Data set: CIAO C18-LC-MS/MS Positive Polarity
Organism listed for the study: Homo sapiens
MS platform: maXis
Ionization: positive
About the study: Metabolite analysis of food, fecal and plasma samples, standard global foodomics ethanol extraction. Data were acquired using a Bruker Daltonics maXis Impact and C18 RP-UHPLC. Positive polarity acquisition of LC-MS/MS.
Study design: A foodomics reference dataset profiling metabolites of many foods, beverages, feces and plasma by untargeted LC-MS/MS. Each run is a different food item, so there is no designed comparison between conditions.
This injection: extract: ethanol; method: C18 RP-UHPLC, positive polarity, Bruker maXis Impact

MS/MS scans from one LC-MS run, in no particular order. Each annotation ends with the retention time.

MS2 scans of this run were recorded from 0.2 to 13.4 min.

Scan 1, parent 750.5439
strong (>30%): 361.274 [C23H37O3+] 184.073 [C5H15NO4P+]
medium (5-30%): 362.277 390.274 203.180 [C15H23+] 387.288 [C25H39O3+] 609.525 [C41H69O3+] 123.080 255.122 392.292 [C20H43NO4P+] 387.197 [C26H27O3+] 385.182 329.158 119.087 610.528 133.101 [C10H13+] 197.080 137.057 611.537
weak (<5%): 129.055 [C6H9O3+] 391.279 269.228 [C20H29+] 107.085 [C8H11+] 123.042 443.232 105.070 [C8H9+] 223.092 137.095 [C9H13O+]
Call: The ion is C43H77NO7P+. (p = 1.00). tR 10.1 min.

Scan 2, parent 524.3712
strong (>30%): 184.073 [C5H15NO4P+]
medium (5-30%): 104.107 [C5H14NO+] 524.371 [C26H55NO7P+ (precursor)] 185.076 125.000 [C2H6O4P+]
weak (<5%): 506.361 [C26H53NO6P+ loss of H2O] 86.097 [C5H12N+] 341.305 258.110
Call: LPC 18:0, C26H54NO7P, [M+H]+; lysophosphatidylcholine by its class-specific fragments. tR 7.6 min.

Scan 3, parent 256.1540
strong (>30%): 137.096 [C9H13O+]
medium (5-30%): 109.101 [C8H13+] 139.076 [C8H11O2+] 123.081 95.085 [C7H11+] 179.105 99.044 [C5H7O2+] 138.099 119.085 [C9H11+] 122.072 107.086 [C8H11+] 97.066 [C6H9O+] 111.079 149.096 [C10H13O+] 109.064 [C7H9O+] 122.097 [C8H12N+]
weak (<5%): 159.081 [C11H11O+ loss of C2H11NO3] 93.072 121.101 [C9H13+] 151.113 [C10H15O+] 145.099 98.061 [C5H8NO+] 139.111 [C9H15O+] 159.115 180.104 105.071 133.099 144.092
Call: The ion is C13H22NO4+. (p = 0.97). tR 10.7 min.

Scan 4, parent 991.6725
strong (>30%): 496.341 497.343
medium (5-30%): 184.073 [C5H15NO4P+] 991.668 [C48H101N2O14P2+ (precursor)] 104.107 [C5H14NO+] 518.322 478.332 [C31H44NO3+] 137.056
weak (<5%): 251.125 [C9H19N2O6+] 459.249 546.362 498.345 989.489 519.324 383.169 253.101 479.333 211.094 123.044 223.093 195.097 197.079 499.251 515.246 185.077 622.027 139.075 269.135
Call: The ion is C48H101N2O14P2+. (p = 0.98). tR 7.1 min.

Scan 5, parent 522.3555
strong (>30%): 184.073 [C5H15NO4P+]
medium (5-30%): 104.107 [C5H14NO+] 522.356 [C26H53NO7P+ (precursor)] 125.000 [C2H6O4P+] 185.076
weak (<5%): 86.097 [C5H12N+] 504.344 [C26H51NO6P+ loss of H2O] 339.290 258.110 166.063
Call: Level 3: LPC 18:1 | C26H52NO7P | [M+H]+. tR 7.2 min.

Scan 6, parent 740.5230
strong (>30%): 184.073 [C5H15NO4P+] 599.504 [C39H67O4+] 600.508
medium (5-30%): 313.274 [C19H37O3+] 123.042 255.121 193.083 209.077 181.082 195.099 314.277 381.189 397.183 137.057 267.120 197.079 369.192 251.125 329.157 95.086 [C7H11+] 253.104 269.141 237.108 239.239 385.193 [C23H30O3P+] 179.104 223.095 403.200
Call: The ion is C41H75NO8P+. (p = 1.00). tR 9.3 min.

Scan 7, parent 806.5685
strong (>30%): 184.073 [C5H15NO4P+]
medium (5-30%): 309.279 [C20H37O2+] 185.076 806.568 [C46H81NO8P+ (precursor)]
weak (<5%): 310.284 133.086 137.058 89.061 209.078 123.040 181.084 197.077
Call: [M+H]+ of PC 38:6, C46H80NO8P (rule-based lipid annotation). Sum composition; the individual chains are not resolved. tR 8.1 min.

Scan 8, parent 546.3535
strong (>30%): 487.279 [C23H45NaO7P+ loss of C3H9N]
medium (5-30%): 104.107 [C5H14NO+] 488.281 146.982 [C2H5NaO4P+] 341.305 [C21H41O3+] 546.351 [C26H54NNaO7P+ (precursor)] 123.043 184.073 97.067 209.078 295.118 181.083 137.058 86.096 [C5H12N+]
weak (<5%): 153.054 151.112 342.309 195.100 297.127 111.079 123.081 147.986 489.286 295.147 325.166 125.061 197.080 223.096
Call: C26H54NO7P, [M+Na]+: LPC 18:0 or an isomer (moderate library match). Branching and the place of the chain on the backbone are not determined. tR 7.7 min.

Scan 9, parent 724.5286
strong (>30%): 361.274 [C23H37O3+] 364.261 [C18H39NO4P+]
medium (5-30%): 362.277 184.073 [C5H15NO4P+] 583.506 279.269 [C19H35O+] 203.179 [C15H23+] 255.119 266.284 [C18H36N+] 181.084 123.080 121.102 [C9H13+] 123.041 197.078 109.101 [C8H13+] 237.109 97.065 [C6H9O+] 542.494 [C36H64NO2+] 365.264 666.478 195.099 137.057 269.227 [C20H29+] 329.158 133.100 341.155 209.076 119.086 [C9H11+]
Call: The ion is C41H75NO7P+. (p = 1.00). tR 9.9 min.

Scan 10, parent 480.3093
strong (>30%): 339.290 [C21H39O3+]
medium (5-30%): 237.110 95.086 [C7H11+] 340.293 295.150 351.177 137.057 123.044 209.075 109.101 [C8H13+] 308.297 [C20H38NO+] 221.078 181.082 97.064 179.106 [C11H15O2+] 123.081 221.116 165.092 [C10H13O2+] 163.076 [C10H11O2+] 235.133 [C14H19O3+] 193.082 277.143 139.075 [C8H11O2+] 177.085 267.124 121.061 111.079 135.116
Call: [M+H]+ of LPE 18:1, C23H46NO7P (rule-based lipid annotation). tR 7.1 min.

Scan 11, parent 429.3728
strong (>30%): 165.091 [C10H13O2+]
medium (5-30%): 164.083 [C10H12O2+•] 205.122 [C13H17O2+] 177.091 [C11H13O2+] 163.112 [C11H15O+] 166.094 191.106 [C12H15O2+] 149.096 [C10H13O+] 429.372 [C29H49O2+ (precursor)]
weak (<5%): 137.096 [C9H13O+] 219.138 [C14H19O2+] 175.111 136.088 233.153 135.080 201.127 187.111 177.127
Call: The ion is C29H49O2+. Likely class: Prenol lipids. (p = 0.96). tR 10.9 min.
